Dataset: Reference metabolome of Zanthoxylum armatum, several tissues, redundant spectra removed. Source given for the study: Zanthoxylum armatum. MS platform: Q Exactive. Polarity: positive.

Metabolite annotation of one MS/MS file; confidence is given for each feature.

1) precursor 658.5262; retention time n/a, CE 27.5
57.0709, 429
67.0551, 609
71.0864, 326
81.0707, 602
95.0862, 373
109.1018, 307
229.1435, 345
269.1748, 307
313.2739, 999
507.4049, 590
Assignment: C37H72NO8+; most likely C37H68O8 as [M+NH4]+. No structure assigned.
Peak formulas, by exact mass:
  313.2739: C19H37O3+
  269.1748: C15H25O4+
  229.1435: C12H21O4+
  109.1018: C8H13+
  95.0862: C7H11+
  81.0707: C6H9+
  71.0864: C5H11+
  67.0551: C5H7+
  57.0709: C4H9+

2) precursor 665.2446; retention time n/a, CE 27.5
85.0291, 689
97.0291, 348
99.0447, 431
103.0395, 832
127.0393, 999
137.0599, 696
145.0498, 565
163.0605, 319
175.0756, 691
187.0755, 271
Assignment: Formula only (level 4): C32H40O15, [M+H]+.
Peak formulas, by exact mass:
  187.0755: C12H11O2+
  175.0756: C11H11O2+
  163.0605: C6H11O5+
  145.0498: C6H9O4+
  137.0599: C8H9O2+
  127.0393: C6H7O3+
  103.0395: C4H7O3+
  99.0447: C5H7O2+
  97.0291: C5H5O2+
  85.0291: C4H5O2+

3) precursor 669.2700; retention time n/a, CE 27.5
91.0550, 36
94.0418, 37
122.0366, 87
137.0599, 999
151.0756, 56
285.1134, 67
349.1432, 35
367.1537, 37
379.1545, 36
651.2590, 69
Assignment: Best ion formula, uncertain: C39H41O10+.
Peak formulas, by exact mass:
  651.2590: C39H39O9+
  285.1134: C17H17O4+
  151.0756: C9H11O2+
  137.0599: C8H9O2+

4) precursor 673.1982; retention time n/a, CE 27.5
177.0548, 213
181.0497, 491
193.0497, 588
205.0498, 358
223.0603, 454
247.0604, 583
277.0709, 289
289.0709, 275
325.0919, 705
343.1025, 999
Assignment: Best ion formula, uncertain: C29H37O18+.
Peak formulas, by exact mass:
  343.1025: C15H19O9+
  325.0919: C15H17O8+
  289.0709: C15H13O6+
  277.0709: C14H13O6+
  247.0604: C13H11O5+
  223.0603: C11H11O5+
  205.0498: C11H9O4+
  193.0497: C10H9O4+
  181.0497: C9H9O4+
  177.0548: C10H9O3+

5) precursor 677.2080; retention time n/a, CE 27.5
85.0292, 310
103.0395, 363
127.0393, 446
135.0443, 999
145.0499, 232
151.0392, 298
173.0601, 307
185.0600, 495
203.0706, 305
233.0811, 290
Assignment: Ion formula C32H37O16+; adduct and structure open. Likely class: Lignan glycosides.
Peak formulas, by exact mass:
  233.0811: C13H13O4+
  203.0706: C12H11O3+
  185.0600: C12H9O2+
  173.0601: C11H9O2+
  151.0392: C8H7O3+
  145.0499: C6H9O4+
  135.0443: C8H7O2+
  127.0393: C6H7O3+
  103.0395: C4H7O3+
  85.0292: C4H5O2+

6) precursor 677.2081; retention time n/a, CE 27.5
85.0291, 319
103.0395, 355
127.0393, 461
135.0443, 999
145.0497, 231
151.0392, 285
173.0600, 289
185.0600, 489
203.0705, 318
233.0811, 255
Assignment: Ion formula C32H37O16+; adduct and structure open. Likely class: Lignan glycosides.
Peak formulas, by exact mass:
  233.0811: C13H13O4+
  203.0705: C12H11O3+
  185.0600: C12H9O2+
  173.0600: C11H9O2+
  151.0392: C8H7O3+
  145.0497: C6H9O4+
  135.0443: C8H7O2+
  127.0393: C6H7O3+
  103.0395: C4H7O3+
  85.0291: C4H5O2+

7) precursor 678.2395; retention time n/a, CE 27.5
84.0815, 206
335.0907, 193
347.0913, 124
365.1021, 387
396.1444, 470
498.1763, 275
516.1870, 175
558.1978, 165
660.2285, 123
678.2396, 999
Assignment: C32H40NO15+; most likely C32H39NO15 as [M+H]+. No structure assigned.
Peak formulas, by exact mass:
  678.2396: precursor
  660.2285: C32H38NO14+
  558.1978: C28H32NO11+
  516.1870: C26H30NO10+
  498.1763: C26H28NO9+
  396.1444: C22H22NO6+
  365.1021: C21H17O6+
  347.0913: C21H15O5+
  84.0815: C5H10N+

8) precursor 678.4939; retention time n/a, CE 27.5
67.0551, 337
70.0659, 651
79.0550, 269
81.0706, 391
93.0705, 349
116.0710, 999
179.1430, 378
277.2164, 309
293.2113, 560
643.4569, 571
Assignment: Ion formula C39H68NO8+; adduct and structure open. Likely class: Fatty Acyls.
Peak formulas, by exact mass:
  643.4569: C39H63O7+
  293.2113: C18H29O3+
  277.2164: C18H29O2+
  179.1430: C12H19O+
  93.0705: C7H9+
  81.0706: C6H9+
  79.0550: C6H7+
  67.0551: C5H7+

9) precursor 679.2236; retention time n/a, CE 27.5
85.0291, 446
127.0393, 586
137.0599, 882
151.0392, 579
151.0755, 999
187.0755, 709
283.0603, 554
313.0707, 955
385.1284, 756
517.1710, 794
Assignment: Best ion formula, uncertain: C32H39O16+.
Peak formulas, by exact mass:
  517.1710: C26H29O11+
  385.1284: C21H21O7+
  313.0707: C17H13O6+
  283.0603: C16H11O5+
  187.0755: C12H11O2+
  151.0755: C9H11O2+
  151.0392: C8H7O3+
  137.0599: C8H9O2+
  127.0393: C6H7O3+
  85.0291: C4H5O2+

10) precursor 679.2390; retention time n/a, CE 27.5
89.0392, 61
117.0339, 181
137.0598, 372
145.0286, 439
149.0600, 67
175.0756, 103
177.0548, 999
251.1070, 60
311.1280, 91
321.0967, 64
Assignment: Ion formula C36H39O13+; adduct and structure open.
Peak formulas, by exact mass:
  321.0967: C16H17O7+
  311.1280: C19H19O4+
  251.1070: C17H15O2+
  177.0548: C10H9O3+
  175.0756: C11H11O2+
  149.0600: C9H9O2+
  145.0286: C9H5O2+
  137.0598: C8H9O2+
  117.0339: C8H5O+
  89.0392: C7H5+

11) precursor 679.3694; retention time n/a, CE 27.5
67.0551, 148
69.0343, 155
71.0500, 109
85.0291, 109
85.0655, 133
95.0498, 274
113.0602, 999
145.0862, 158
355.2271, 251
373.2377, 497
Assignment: C36H55O12+; most likely C36H54O12 as [M+H]+. No structure assigned.
Peak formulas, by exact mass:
  373.2377: C23H33O4+
  355.2271: C23H31O3+
  145.0862: C7H13O3+
  113.0602: C6H9O2+
  95.0498: C6H7O+
  85.0655: C5H9O+
  85.0291: C4H5O2+
  71.0500: C4H7O+
  69.0343: C4H5O+
  67.0551: C5H7+
Chance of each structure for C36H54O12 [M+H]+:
  COC1CC(OC2CCC3(C)C(CCC45CCC(C6=CC(=O)OC6)C(C)(CCC43)C5=O)C2)OC(C)C1OC1OC(CO)C(O)C(O)C1O 13%
  something else 87%

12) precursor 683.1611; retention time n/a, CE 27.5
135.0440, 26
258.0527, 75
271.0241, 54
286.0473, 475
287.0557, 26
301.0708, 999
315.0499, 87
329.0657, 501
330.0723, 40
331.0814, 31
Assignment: Formula only (level 4): C33H30O16, [M+H]+.
Peak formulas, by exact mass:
  329.0657: C17H13O7+
  315.0499: C16H11O7+
  301.0708: C16H13O6+
  286.0473: C15H10O6+•

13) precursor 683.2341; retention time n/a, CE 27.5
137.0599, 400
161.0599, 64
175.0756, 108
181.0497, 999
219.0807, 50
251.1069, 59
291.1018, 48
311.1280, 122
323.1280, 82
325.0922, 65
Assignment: Ion formula C35H39O14+; adduct and structure open.
Peak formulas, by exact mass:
  325.0922: C15H17O8+
  323.1280: C20H19O4+
  311.1280: C19H19O4+
  291.1018: C19H15O3+
  251.1069: C17H15O2+
  219.0807: C16H11O+
  181.0497: C9H9O4+
  175.0756: C11H11O2+
  161.0599: C10H9O2+
  137.0599: C8H9O2+

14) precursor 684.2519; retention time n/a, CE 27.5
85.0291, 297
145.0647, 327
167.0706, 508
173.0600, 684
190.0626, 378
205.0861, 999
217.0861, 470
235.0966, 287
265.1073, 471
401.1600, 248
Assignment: Ion formula C31H42NO16+; adduct and structure open. Likely class: Lignan glycosides.
Peak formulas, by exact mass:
  401.1600: C22H25O7+
  265.1073: C14H17O5+
  235.0966: C13H15O4+
  217.0861: C13H13O3+
  205.0861: C12H13O3+
  190.0626: C11H10O3+•
  173.0600: C11H9O2+
  167.0706: C9H11O3+
  145.0647: C10H9O+
  85.0291: C4H5O2+

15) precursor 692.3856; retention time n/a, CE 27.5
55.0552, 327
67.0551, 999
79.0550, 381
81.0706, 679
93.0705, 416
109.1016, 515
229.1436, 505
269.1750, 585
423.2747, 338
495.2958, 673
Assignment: C33H58NO14+; most likely C33H54O14 as [M+NH4]+. No structure assigned.
Peak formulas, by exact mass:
  495.2958: C27H43O8+
  423.2747: C24H39O6+
  269.1750: C15H25O4+
  229.1436: C12H21O4+
  109.1016: C8H13+
  93.0705: C7H9+
  81.0706: C6H9+
  79.0550: C6H7+
  67.0551: C5H7+
  55.0552: C4H7+

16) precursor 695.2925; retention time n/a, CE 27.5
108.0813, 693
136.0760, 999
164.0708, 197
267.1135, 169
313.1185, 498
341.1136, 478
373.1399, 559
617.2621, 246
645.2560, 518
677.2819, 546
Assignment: C35H43N4O11+; most likely C35H42N4O11 as [M+H]+. No structure assigned. Likely class: Tetrapyrroles and derivatives.
Peak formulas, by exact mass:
  677.2819: C35H41N4O10+
  645.2560: C34H37N4O9+
  617.2621: C33H37N4O8+
  373.1399: C19H21N2O6+
  341.1136: C18H17N2O5+
  313.1185: C17H17N2O4+
  267.1135: C16H15N2O2+
  164.0708: C9H10NO2+
  136.0760: C8H10NO+
  108.0813: C7H10N+

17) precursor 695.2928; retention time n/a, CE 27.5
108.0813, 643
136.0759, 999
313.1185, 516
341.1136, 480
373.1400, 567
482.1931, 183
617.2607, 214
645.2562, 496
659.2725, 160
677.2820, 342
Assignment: C35H43N4O11+; most likely C35H42N4O11 as [M+H]+. No structure assigned. Likely class: Tetrapyrroles and derivatives.
Peak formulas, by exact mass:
  677.2820: C35H41N4O10+
  659.2725: C35H39N4O9+
  645.2562: C34H37N4O9+
  617.2607: C33H37N4O8+
  482.1931: C25H28N3O7+
  373.1400: C19H21N2O6+
  341.1136: C18H17N2O5+
  313.1185: C17H17N2O4+
  136.0759: C8H10NO+
  108.0813: C7H10N+

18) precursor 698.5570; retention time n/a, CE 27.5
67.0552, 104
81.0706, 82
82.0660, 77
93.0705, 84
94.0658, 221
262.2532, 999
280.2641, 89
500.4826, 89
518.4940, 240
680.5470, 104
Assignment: C40H76NO8+; most likely C40H75NO8 as [M+H]+. No structure assigned. Likely class: Sphingolipids.
Peak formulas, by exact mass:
  680.5470: C40H74NO7+
  518.4940: C34H64NO2+
  500.4826: C34H62NO+
  280.2641: C18H34NO+
  262.2532: C18H32N+
  94.0658: C6H8N+
  93.0705: C7H9+
  82.0660: C5H8N+
  81.0706: C6H9+
  67.0552: C5H7+

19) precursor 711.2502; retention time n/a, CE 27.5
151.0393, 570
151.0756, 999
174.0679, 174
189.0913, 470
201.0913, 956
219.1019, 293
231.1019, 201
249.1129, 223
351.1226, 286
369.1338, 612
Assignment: Ion formula C33H43O17+; adduct and structure open. Likely class: Lignan glycosides.
Peak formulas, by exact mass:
  369.1338: C21H21O6+
  351.1226: C21H19O5+
  249.1129: C14H17O4+
  231.1019: C14H15O3+
  219.1019: C13H15O3+
  201.0913: C13H13O2+
  189.0913: C12H13O2+
  174.0679: C11H10O2+•
  151.0756: C9H11O2+
  151.0393: C8H7O3+

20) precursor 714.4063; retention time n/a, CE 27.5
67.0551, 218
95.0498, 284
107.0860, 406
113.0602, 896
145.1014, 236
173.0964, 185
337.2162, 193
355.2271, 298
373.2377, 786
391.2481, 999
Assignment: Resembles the [M+NH4]+ spectrum of Urechitoxin (COC1CC(OC2CCC3(C)C(CCC4C3CCC3(C)C(C5=CC(=O)OC5)C(OC(C)=O)CC43O)C2)OC(C)C1OC1OC(CO)C(O)C(O)C1O, m/z 756.4165); the precursor differs by -C2H2O. Ion C36H60NO13+, neutral C36H56O13. Most simply an acetyl group removed, position undetermined. The formula is firmer than the structure.
Peak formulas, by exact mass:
  391.2481: C23H35O5+
  373.2377: C23H33O4+
  355.2271: C23H31O3+
  337.2162: C23H29O2+
  113.0602: C6H9O2+
  107.0860: C8H11+
  95.0498: C6H7O+
  67.0551: C5H7+

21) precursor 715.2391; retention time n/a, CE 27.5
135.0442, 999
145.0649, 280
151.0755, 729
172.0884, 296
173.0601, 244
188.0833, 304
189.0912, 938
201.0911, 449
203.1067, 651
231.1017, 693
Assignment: C39H39O13+; most likely C39H38O13 as [M+H]+. No structure assigned.
Peak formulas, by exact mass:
  231.1017: C14H15O3+
  203.1067: C13H15O2+
  201.0911: C13H13O2+
  189.0912: C12H13O2+
  188.0833: C12H12O2+•
  173.0601: C11H9O2+
  172.0884: C12H12O+•
  151.0755: C9H11O2+
  145.0649: C10H9O+
  135.0442: C8H7O2+

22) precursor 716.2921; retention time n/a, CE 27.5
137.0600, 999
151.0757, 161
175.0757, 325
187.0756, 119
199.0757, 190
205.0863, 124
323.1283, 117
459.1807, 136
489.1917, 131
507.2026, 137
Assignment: C36H46NO14+; most likely C36H42O14 as [M+NH4]+. No structure assigned.
Peak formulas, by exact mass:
  507.2026: C29H31O8+
  489.1917: C29H29O7+
  459.1807: C28H27O6+
  323.1283: C20H19O4+
  205.0863: C12H13O3+
  199.0757: C13H11O2+
  187.0756: C12H11O2+
  175.0757: C11H11O2+
  151.0757: C9H11O2+
  137.0600: C8H9O2+

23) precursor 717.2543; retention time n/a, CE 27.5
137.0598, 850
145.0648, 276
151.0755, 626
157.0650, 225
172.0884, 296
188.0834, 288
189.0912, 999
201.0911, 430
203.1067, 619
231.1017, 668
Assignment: C39H41O13+; most likely C39H40O13 as [M+H]+. No structure assigned.
Peak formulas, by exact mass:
  231.1017: C14H15O3+
  203.1067: C13H15O2+
  201.0911: C13H13O2+
  189.0912: C12H13O2+
  188.0834: C12H12O2+•
  172.0884: C12H12O+•
  157.0650: C11H9O+
  151.0755: C9H11O2+
  145.0648: C10H9O+
  137.0598: C8H9O2+

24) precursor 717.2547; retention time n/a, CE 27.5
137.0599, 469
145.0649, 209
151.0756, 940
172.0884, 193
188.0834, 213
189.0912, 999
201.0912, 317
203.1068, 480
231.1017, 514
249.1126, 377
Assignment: C39H41O13+; most likely C39H40O13 as [M+H]+. No structure assigned.
Peak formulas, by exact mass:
  249.1126: C14H17O4+
  231.1017: C14H15O3+
  203.1068: C13H15O2+
  201.0912: C13H13O2+
  189.0912: C12H13O2+
  188.0834: C12H12O2+•
  172.0884: C12H12O+•
  151.0756: C9H11O2+
  145.0649: C10H9O+
  137.0599: C8H9O2+

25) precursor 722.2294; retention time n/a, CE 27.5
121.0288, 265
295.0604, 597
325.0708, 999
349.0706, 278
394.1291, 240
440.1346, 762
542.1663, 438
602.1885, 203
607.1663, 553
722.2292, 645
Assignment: Best ion formula, uncertain: C33H40NO17+.
Peak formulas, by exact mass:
  722.2292: precursor
  607.1663: C28H31O15+
  602.1885: C29H32NO13+
  542.1663: C27H28NO11+
  440.1346: C23H22NO8+
  394.1291: C22H20NO6+
  349.0706: C20H13O6+
  325.0708: C18H13O6+
  295.0604: C17H11O5+
  121.0288: C7H5O2+

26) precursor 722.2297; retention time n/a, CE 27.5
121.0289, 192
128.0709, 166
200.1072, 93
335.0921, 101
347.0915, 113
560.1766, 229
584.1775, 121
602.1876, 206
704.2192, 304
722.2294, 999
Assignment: C33H40NO17+; most likely C33H39NO17 as [M+H]+. No structure assigned.
Peak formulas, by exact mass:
  722.2294: precursor
  704.2192: C33H38NO16+
  602.1876: C29H32NO13+
  584.1775: C29H30NO12+
  560.1766: C27H30NO12+
  347.0915: C21H15O5+
  335.0921: C20H15O5+
  200.1072: C13H14NO+
  128.0709: C6H10NO2+
  121.0289: C7H5O2+

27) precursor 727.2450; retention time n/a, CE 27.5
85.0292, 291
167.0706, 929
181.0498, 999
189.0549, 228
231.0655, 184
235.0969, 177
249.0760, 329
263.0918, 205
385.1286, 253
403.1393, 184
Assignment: Best ion formula, uncertain: C33H43O18+. Likely class: Lignan glycosides.
Peak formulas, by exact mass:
  403.1393: C21H23O8+
  385.1286: C21H21O7+
  263.0918: C14H15O5+
  249.0760: C13H13O5+
  235.0969: C13H15O4+
  231.0655: C13H11O4+
  189.0549: C11H9O3+
  181.0498: C9H9O4+
  167.0706: C9H11O3+
  85.0292: C4H5O2+

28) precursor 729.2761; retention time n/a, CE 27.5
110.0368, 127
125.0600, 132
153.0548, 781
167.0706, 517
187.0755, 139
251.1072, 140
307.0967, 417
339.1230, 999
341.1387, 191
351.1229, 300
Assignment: Ion formula C37H45O15+; adduct and structure open.
Peak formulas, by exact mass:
  351.1229: C21H19O5+
  341.1387: C20H21O5+
  339.1230: C20H19O5+
  307.0967: C19H15O4+
  251.1072: C17H15O2+
  187.0755: C12H11O2+
  167.0706: C9H11O3+
  153.0548: C8H9O3+
  125.0600: C7H9O2+
  110.0368: C6H6O2+•

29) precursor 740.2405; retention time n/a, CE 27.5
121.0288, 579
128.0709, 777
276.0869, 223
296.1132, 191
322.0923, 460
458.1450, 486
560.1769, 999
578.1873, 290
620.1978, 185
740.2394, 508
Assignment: Best ion formula, uncertain: C33H42NO18+.
Peak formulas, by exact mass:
  740.2394: precursor
  620.1978: C29H34NO14+
  578.1873: C27H32NO13+
  560.1769: C27H30NO12+
  458.1450: C23H24NO9+
  322.0923: C15H16NO7+
  296.1132: C14H18NO6+
  276.0869: C14H14NO5+
  128.0709: C6H10NO2+
  121.0288: C7H5O2+

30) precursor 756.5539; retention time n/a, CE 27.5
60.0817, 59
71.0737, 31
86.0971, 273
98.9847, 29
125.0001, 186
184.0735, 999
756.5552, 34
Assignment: Level 3: PC 34:3 | C42H78NO8P | [M+H]+.
Peak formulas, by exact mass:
  756.5552: precursor
  184.0735: C5H15NO4P+
  125.0001: C2H6O4P+
  86.0971: C5H12N+
  60.0817: C3H10N+

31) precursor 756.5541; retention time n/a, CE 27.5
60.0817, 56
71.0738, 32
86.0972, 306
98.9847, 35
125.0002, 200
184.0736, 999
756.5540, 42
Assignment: [M+H]+ of PC 34:3, C42H78NO8P (rule-based lipid annotation).
Peak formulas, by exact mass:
  756.5540: precursor
  184.0736: C5H15NO4P+
  125.0002: C2H6O4P+
  86.0972: C5H12N+
  60.0817: C3H10N+

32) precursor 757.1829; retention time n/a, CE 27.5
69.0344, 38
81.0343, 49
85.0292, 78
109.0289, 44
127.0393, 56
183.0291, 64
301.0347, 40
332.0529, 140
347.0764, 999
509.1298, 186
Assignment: C32H37O21+; most likely C32H36O21 as [M+H]+. No structure assigned. Likely class: Flavonoids.
Peak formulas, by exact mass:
  509.1298: C23H25O13+
  347.0764: C17H15O8+
  332.0529: C16H12O8+•
  301.0347: C15H9O7+
  183.0291: C8H7O5+
  127.0393: C6H7O3+
  109.0289: C6H5O2+
  85.0292: C4H5O2+
  81.0343: C5H5O+

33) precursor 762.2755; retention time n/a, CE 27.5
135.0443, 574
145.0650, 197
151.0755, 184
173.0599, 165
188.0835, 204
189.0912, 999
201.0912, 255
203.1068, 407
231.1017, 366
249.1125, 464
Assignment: C40H44NO14+; most likely C40H40O14 as [M+NH4]+. No structure assigned. Likely class: Furanoid lignans.
Peak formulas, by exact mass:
  249.1125: C14H17O4+
  231.1017: C14H15O3+
  203.1068: C13H15O2+
  201.0912: C13H13O2+
  189.0912: C12H13O2+
  188.0835: C12H12O2+•
  173.0599: C11H9O2+
  151.0755: C9H11O2+
  145.0650: C10H9O+
  135.0443: C8H7O2+

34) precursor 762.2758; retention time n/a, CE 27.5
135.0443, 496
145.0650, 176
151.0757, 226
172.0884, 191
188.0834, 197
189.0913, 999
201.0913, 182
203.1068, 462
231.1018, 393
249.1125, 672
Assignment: C40H44NO14+; most likely C40H40O14 as [M+NH4]+. No structure assigned. Likely class: Furanoid lignans.
Peak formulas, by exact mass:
  249.1125: C14H17O4+
  231.1018: C14H15O3+
  203.1068: C13H15O2+
  201.0913: C13H13O2+
  189.0913: C12H13O2+
  188.0834: C12H12O2+•
  172.0884: C12H12O+•
  151.0757: C9H11O2+
  145.0650: C10H9O+
  135.0443: C8H7O2+

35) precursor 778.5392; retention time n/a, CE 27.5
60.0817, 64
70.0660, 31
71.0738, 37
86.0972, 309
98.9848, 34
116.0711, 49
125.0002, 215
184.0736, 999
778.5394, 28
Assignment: phosphatidylcholine; PC 36:6; C44H76NO8P; [M+H]+. Sum composition; the individual chains are not resolved.
Peak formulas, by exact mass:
  778.5394: precursor
  184.0736: C5H15NO4P+
  125.0002: C2H6O4P+
  116.0711: C5H10NO2+
  86.0972: C5H12N+
  60.0817: C3H10N+

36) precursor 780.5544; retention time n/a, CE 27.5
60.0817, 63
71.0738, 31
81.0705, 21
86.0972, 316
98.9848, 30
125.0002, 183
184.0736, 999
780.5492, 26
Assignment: phosphatidylcholine; PC 36:5; C44H78NO8P; [M+H]+.
Peak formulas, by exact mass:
  780.5492: precursor
  184.0736: C5H15NO4P+
  125.0002: C2H6O4P+
  86.0972: C5H12N+
  60.0817: C3H10N+

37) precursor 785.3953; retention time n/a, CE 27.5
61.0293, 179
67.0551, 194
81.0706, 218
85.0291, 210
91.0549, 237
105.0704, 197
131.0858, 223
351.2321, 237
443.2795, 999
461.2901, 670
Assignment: Ion formula C39H61O16+; adduct and structure open.
Peak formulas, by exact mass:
  461.2901: C27H41O6+
  443.2795: C27H39O5+
  351.2321: C24H31O2+
  131.0858: C10H11+
  105.0704: C8H9+
  91.0549: C7H7+
  85.0291: C4H5O2+
  81.0706: C6H9+
  67.0551: C5H7+
  61.0293: C2H5O2+

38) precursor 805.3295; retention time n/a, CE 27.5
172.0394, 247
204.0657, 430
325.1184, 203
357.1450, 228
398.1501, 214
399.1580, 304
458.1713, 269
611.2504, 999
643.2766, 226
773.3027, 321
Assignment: Formula C41H48N4O13, ion [M+H]+. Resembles Ep-PxB-5 (C=CC1=C(C)C(=Cc2[nH]c(C3c4[nH]c(Cc5[nH]c(C=O)c(C)c5CCOC5OC(CO)C(O)C(O)C5O)c(C)c4C(=O)C3C(=O)OC)c(CCC(=O)O)c2C)NC1=O) but not peak for peak; possibly an isomer.
Peak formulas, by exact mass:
  773.3027: C40H45N4O12+
  458.1713: C26H24N3O5+
  399.1580: C24H21N3O3+•
  398.1501: C24H20N3O3+
  357.1450: C19H21N2O5+
  325.1184: C18H17N2O4+
  204.0657: C11H10NO3+
